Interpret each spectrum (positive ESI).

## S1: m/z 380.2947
212.107	3	C14H14NO+
268.170	17	C18H22NO+
321.211	2
324.232	13	C22H30NO+ loss of C4H8
380.295	100	precursor
-> Ion C26H38NO+, likely [M+H]+ of C26H37NO; structure open. Retention time: 25.0 min.
Structure candidates for C26H37NO [M+H]+, most likely first: 2-phenyl-N-(2,4,6-tritert-butylphenyl)acetamide, CC(C)(C)c1cc(C(C)(C)C)c(NC(=O)Cc2ccccc2)c(C(C)(C)C)c1 0.22 | Cc1ccc(C(=O)Nc2c(C(C)(C)C)cc(C(C)(C)C)cc2C(C)(C)C)cc1 (in silico) 0.04 | none of these 0.74

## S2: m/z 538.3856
104.107	49	C5H14NO+
149.045	7
184.073	100	C5H15NO4P+
281.051	6
283.049	6
299.062	7
301.059	8
417.035	7
520.376	10	C27H55NO6P+ loss of H2O
538.387	18	precursor
-> lysophosphatidylcholine; LPC 19:0; C27H56NO7P; [M+H]+. The spectrum gives chain length, not branching or attachment site. Retention time: 25.1 min.

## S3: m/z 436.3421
98.984	31
100.112	84
106.851	6
123.081	7	C8H11O+
149.023	100	C8H5O3+
167.034	16	C8H7O4+
244.919	7
256.047	5
321.026	6
436.336	12
-> Ion formula C26H46NO4+; adduct and structure open. Another ion of the same compound would help confirm this. Retention time: 31.2 min.

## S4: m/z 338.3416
95.086	62	C7H11+
97.101	91	C7H13+
109.101	51	C8H13+
111.117	57	C8H15+
114.091	51	C6H12NO+
135.117	67	C10H15+
149.132	54	C11H17+
303.305	73	C22H39+ loss of H2O + NH3
321.315	53	C22H41O+ loss of NH3
338.342	100	precursor
-> Lipid FA 22:1 amide (C22H43NO, [M+H]+); chains and positions are not fixed. Retention time: 34.7 min.

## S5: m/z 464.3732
95.085	41	C7H11+
99.044	34	C5H7O2+
100.112	100
123.080	60	C8H11O+
149.023	68	C8H5O3+
171.139	32	C10H19O2+
184.071	29
233.748	26
303.998	26
401.101	25
-> Ion formula C28H50NO4+; adduct and structure open. Retention time: 38.5 min.

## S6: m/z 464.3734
99.044	27	C5H7O2+
100.112	100
113.060	24	C6H9O2+
115.076	22	C6H11O2+
123.080	21	C8H11O+
149.023	39	C8H5O3+
171.138	30	C10H19O2+
251.029	18
373.457	18
418.222	19
-> Ion formula probably C28H50NO4+. Retention time: 39.6 min.

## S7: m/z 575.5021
93.070	12	C7H9+
95.086	63	C7H11+
97.101	15	C7H13+
109.101	44	C8H13+
121.101	12	C9H13+
123.117	29	C9H15+
137.132	13	C10H17+
239.237	14	C16H31O+
263.237	15	C18H31O+
575.503	100	precursor
-> Ion formula C37H67O4+; adduct and structure open. Class: Glycerolipids. Retention time: 42.2 min.

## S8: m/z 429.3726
149.045	7
163.112	20	C11H15O+
165.091	100	C10H13O2+
177.091	8	C11H13O2+
191.107	9	C12H15O2+
205.122	12	C13H17O2+
219.138	10	C14H19O2+
341.018	13
359.029	19
429.373	70	precursor
-> Ion formula C29H49O2+; adduct and structure open. Class: Prenol lipids. Retention time: 42.9 min.

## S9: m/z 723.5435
146.982	13	C2H5NaO4P+
184.073	2
500.482	2
518.492	2
540.474	100	C34H63NNaO2+
664.467	33	C36H68NNaO6P+ loss of C3H9N
723.542	3	precursor
-> Lipid SM 34:2;O2 (C39H77N2O6P, [M+Na]+); chains and positions are not fixed. Retention time: 44.3 min.

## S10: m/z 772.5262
91.054	15	C7H7+
93.070	17	C7H9+
95.086	12	C7H11+
105.070	13	C8H9+
119.086	15	C9H11+
131.085	13	C10H11+
184.073	67	C5H15NO4P+
290.284	19	C20H36N+
385.274	100	C25H37O3+
388.261	28	C20H39NO4P+
-> Ion formula C45H75NO7P+; adduct and structure open. Retention time: 50.9 min.

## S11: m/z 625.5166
91.054	69	C7H7+
93.070	56	C7H9+
95.086	100	C7H11+
105.070	52	C8H9+
109.101	55	C8H13+
119.085	64	C9H11+
121.101	51	C9H13+
133.101	44	C10H13+
135.117	44	C10H15+
339.289	95	C21H39O3+
-> Ion formula C41H69O4+; adduct and structure open. Class: Glycerolipids. Retention time: 52.8 min.

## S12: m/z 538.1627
281.024	9
282.010	5
283.020	12
504.185	2
505.116	37	C26H18F3N5OS+•
505.723	1
520.153	4
521.126	100
521.977	2
-> C26H23F3N7OS+ fits the precursor and fragments; [M+H]+ of C26H22F3N7OS. Structure not assigned. Retention time: 53.8 min.

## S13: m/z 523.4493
123.117	5	C9H15+
157.101	4
169.101	4
171.117	5	C13H15+
183.117	5	C14H15+
185.132	8	C14H17+
197.132	11	C15H17+
211.148	16	C16H19+
225.164	4	C17H21+
267.211	100	C20H27+
-> Ion formula C36H59O2+; adduct and structure open. Retention time: 58.0 min.

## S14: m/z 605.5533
93.070	19	C7H9+
95.086	100	C7H11+
97.101	50	C7H13+
109.101	71	C8H13+
111.117	26	C8H15+
121.101	49	C9H13+
123.117	32	C9H15+
135.117	45	C10H15+
149.132	19	C11H17+
605.549	20	precursor
-> Ion formula C39H73O4+; adduct and structure open. Class: Glycerolipids. Retention time: 58.2 min.

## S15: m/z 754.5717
95.086	22	C7H11+
109.101	13	C8H13+
294.315	16	C20H40N+
362.277	17
363.289	93	C23H39O3+
364.261	20	C18H39NO4P+
365.305	39	C23H41O3+
391.320	100	C25H43O3+
392.292	24	C20H43NO4P+
613.556	16	C41H73O3+
-> Lipid PE O-38:4 (C43H80NO7P, [M+H]+); chains and positions are not fixed. Retention time: 58.4 min.

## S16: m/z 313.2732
95.086	84	C7H11+
97.101	23	C7H13+
103.075	16	C5H11O2+
109.101	48	C8H13+
111.117	6	C8H15+
123.117	21	C9H15+
137.132	7	C10H17+
239.237	5	C16H31O+ loss of C3H6O2
257.247	30	C16H33O2+ loss of C3H4O
313.274	100	precursor
-> Ion formula C19H37O3+; adduct and structure open. Class: Glycerolipids. Retention time: 59.6 min.

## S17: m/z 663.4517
327.078	2
383.141	12	C22H24O4P+
439.203	50	C26H32O4P+
495.265	100	C30H40O4P+
551.328	14	C34H48O4P+
-> Ion formula C42H64O4P+; adduct and structure open. Retention time: 59.8 min.

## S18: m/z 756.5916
95.086	5	C7H11+
146.982	54
184.073	12	C5H15NO4P+
292.300	10	C20H38N+
339.290	6	C21H39O3+
367.321	100	C23H43O3+
390.277	17	C20H41NO4P+
551.503	26	C35H67O4+
573.485	30	C37H65O4+
697.477	9
-> Ion formula C43H83NO7P+; adduct and structure open. Class: Glycerophospholipids. Retention time: 60.1 min.

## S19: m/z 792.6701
184.073	8
252.269	12	C17H34N+
253.272	6
264.269	100	C18H34N+
265.272	57
282.279	12	C18H36NO+
283.282	7
613.611	3
615.627	7
631.622	4
-> Ion C48H90NO7+, likely [M+H-H2O]+ of C48H91NO8; structure open. Retention time: 60.2 min.

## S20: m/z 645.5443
95.086	12	C7H11+
133.101	15	C10H13+
175.148	19	C13H19+
189.163	27	C14H21+
203.179	42	C15H23+
259.242	21	C19H31+
269.226	56	C20H29+
287.237	100	C20H31O+
341.305	67	C21H41O3+
361.273	16	C23H37O3+
-> Ion C41H73O5+, likely [M+H]+ of C41H72O5; structure open. Class: Glycerolipids. Retention time: 60.4 min.

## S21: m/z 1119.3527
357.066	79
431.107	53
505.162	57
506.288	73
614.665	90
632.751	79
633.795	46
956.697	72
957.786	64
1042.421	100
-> Not annotated. Retention time: 61.5 min.

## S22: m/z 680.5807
95.086	22	C7H11+
109.101	15	C8H13+
123.117	12	C9H15+
239.237	10	C16H31O+
263.237	17	C18H31O+
381.300	13	C23H41O4+
383.315	79	C23H43O4+
407.315	100	C25H43O4+
409.331	9	C25H45O4+
575.503	54	C37H67O4+
-> Ion C41H78NO6+, likely [M+NH4]+ of C41H74O6; structure open. Class: Glycerolipids. Retention time: 62.6 min.

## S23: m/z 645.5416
95.086	5	C7H11+
97.101	3	C7H13+
109.101	4	C8H13+
121.101	3	C9H13+
123.117	3	C9H15+
339.289	24	C21H39O3+
341.305	15	C21H41O3+
361.273	6	C21H38NaO3+
363.285	2
645.542	100	precursor
-> Ion C39H74NaO5+, likely [M+Na]+ of C39H74O5; structure open. Retention time: 62.7 min.

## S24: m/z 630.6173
252.268	13	C17H34N+
264.268	100	C18H34N+
282.279	20	C18H36NO+
612.608	2
630.618	2	precursor
-> Ion C42H80NO2+, likely [M+H-H2O]+ of C42H81NO3; structure open. Class: Sphingolipids. Retention time: 62.8 min.

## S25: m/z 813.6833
184.030	100
184.996	13	C2H6N2O6P+
629.585	3
652.698	3
673.711	1
754.834	2
795.771	5
796.744	20
-> Lipid SM 42:2;O2 (C47H93N2O6P, [M+H]+); chains and positions are not fixed. Another ion of the same compound would help confirm this. Retention time: 63.5 min.

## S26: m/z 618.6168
250.253	3
252.268	13	C17H34N+
264.268	100	C18H34N+
282.279	21	C18H36NO+
354.373	2
600.607	2
618.618	2	precursor
-> [M+H-H2O]+ of Cer 18:1;O2/23:0, C41H81NO3 (rule-based lipid annotation). Retention time: 64.0 min.

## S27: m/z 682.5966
95.086	21	C7H11+
97.101	9	C7H13+
109.101	15	C8H13+
121.101	9	C9H13+
135.117	9	C10H15+
239.237	11	C16H31O+
265.252	21	C18H33O+
383.316	75	C23H43O4+
409.331	100	C25H45O4+
577.518	53	C37H69O4+
-> Ion C41H80NO6+, likely [M+NH4]+ of C41H76O6; structure open. Class: Glycerolipids. Retention time: 64.1 min.

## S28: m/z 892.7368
311.246	7
547.477	100	C38H61NO+•
548.122	5
571.509	12	C38H67O3+
573.528	8
595.498	7
619.536	13
621.525	10	C42H69O3+
647.534	12
875.754	45
-> Ion formula C57H98NO6+; adduct and structure open. Class: Glycerolipids. Retention time: 68.0 min.

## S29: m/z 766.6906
467.428	33
493.456	65
494.440	2
495.478	49	C32H63O3+
521.457	100	C33H61O4+
522.113	4
523.461	8
549.499	52
577.518	32	C37H69O4+
749.704	16
-> Ion C47H92NO6+, likely [M+NH4]+ of C47H88O6; structure open. Class: Glycerolipids. Retention time: 68.0 min.

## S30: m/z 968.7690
91.054	51	C7H7+
93.070	33	C7H9+
95.086	43	C7H11+
105.070	38	C8H9+
109.101	32	C8H13+
117.070	36	C9H9+
119.085	37	C9H11+
131.085	52	C10H11+
145.101	33	C11H13+
623.503	100	C41H67O4+
-> [M+NH4]+ of TG 60:12, C63H98O6 (rule-based lipid annotation). Retention time: 68.4 min.

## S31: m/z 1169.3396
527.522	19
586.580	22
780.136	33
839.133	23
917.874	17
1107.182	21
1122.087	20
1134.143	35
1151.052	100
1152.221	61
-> Unknown. Retention time: 68.5 min.

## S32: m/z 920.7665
95.086	54	C7H11+
105.070	27	C8H9+
119.085	30	C9H11+
121.101	36	C9H13+
135.117	28	C10H15+
184.073	100
203.179	27	C15H23+
337.274	35	C21H37O3+
599.501	69	C39H67O4+
623.503	48	C41H67O4+
-> Lipid: TG 56:8 (C59H98O6, [M+NH4]+). Retention time: 68.5 min.

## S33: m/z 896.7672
93.070	7	C7H9+
95.086	20	C7H11+
109.101	12	C8H13+
121.101	9	C9H13+
123.117	9	C9H15+
135.117	7	C10H15+
245.226	6	C18H29+
263.237	19	C18H31O+
337.273	7	C21H37O3+
599.503	100	C39H67O4+
-> Level 3: TG 54:6 | C57H98O6 | [M+NH4]+. Sum composition; the individual chains are not resolved. Retention time: 68.7 min.

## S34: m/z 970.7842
91.054	88	C7H7+
93.070	59	C7H9+
95.086	66	C7H11+
105.070	72	C8H9+
117.070	67	C9H9+
119.085	79	C9H11+
121.101	57	C9H13+
131.085	77	C10H11+
133.101	58	C10H13+
625.517	100	C41H69O4+
-> triacylglycerol; TG 60:11; C63H100O6; [M+NH4]+. Retention time: 68.8 min.

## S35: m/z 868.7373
293.177	4
311.175	8
523.471	100	C33H63O4+
524.446	2
547.485	3
595.515	15
599.515	2
623.534	15
851.021	2
851.780	24
-> Ion C55H98NO6+, likely [M+NH4]+ of C55H94O6; structure open. Class: Glycerolipids. Retention time: 69.0 min.

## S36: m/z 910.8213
561.574	5
563.526	29
589.561	24
611.536	16
613.544	4
625.541	6
627.540	5
637.673	4
651.514	5
893.795	100	C59H105O5+ loss of NH3
-> Ion formula C59H108NO5+; adduct and structure open. Retention time: 71.4 min.

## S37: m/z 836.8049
537.536	59
551.510	10
563.538	100	C37H71O3+
577.507	11
651.527	10
777.582	6
778.671	14
818.845	8
819.783	58	C53H103O5+ loss of NH3
836.805	6	precursor
-> Ion formula probably C53H106NO5+. Retention time: 72.1 min.

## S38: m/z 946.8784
577.586	23
603.606	35	C41H79O2+
605.606	14
619.645	27
631.642	22
633.625	8
645.654	23	C44H85O2+
647.658	100
673.694	26
929.852	35	C60H113O6+ loss of NH3
-> Ion formula C60H116NO6+; adduct and structure open. Class: Glycerolipids. Retention time: 72.6 min.

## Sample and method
Organism or sample type: Mus musculus
Acquired on: LTQ Orbitrap Velos Pro
Time: 4 days
Method: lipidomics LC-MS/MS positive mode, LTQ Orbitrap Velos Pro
Material: lung
Dataset: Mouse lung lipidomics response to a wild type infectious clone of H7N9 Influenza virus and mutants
Keywords: omics, lipidomics, H7N9
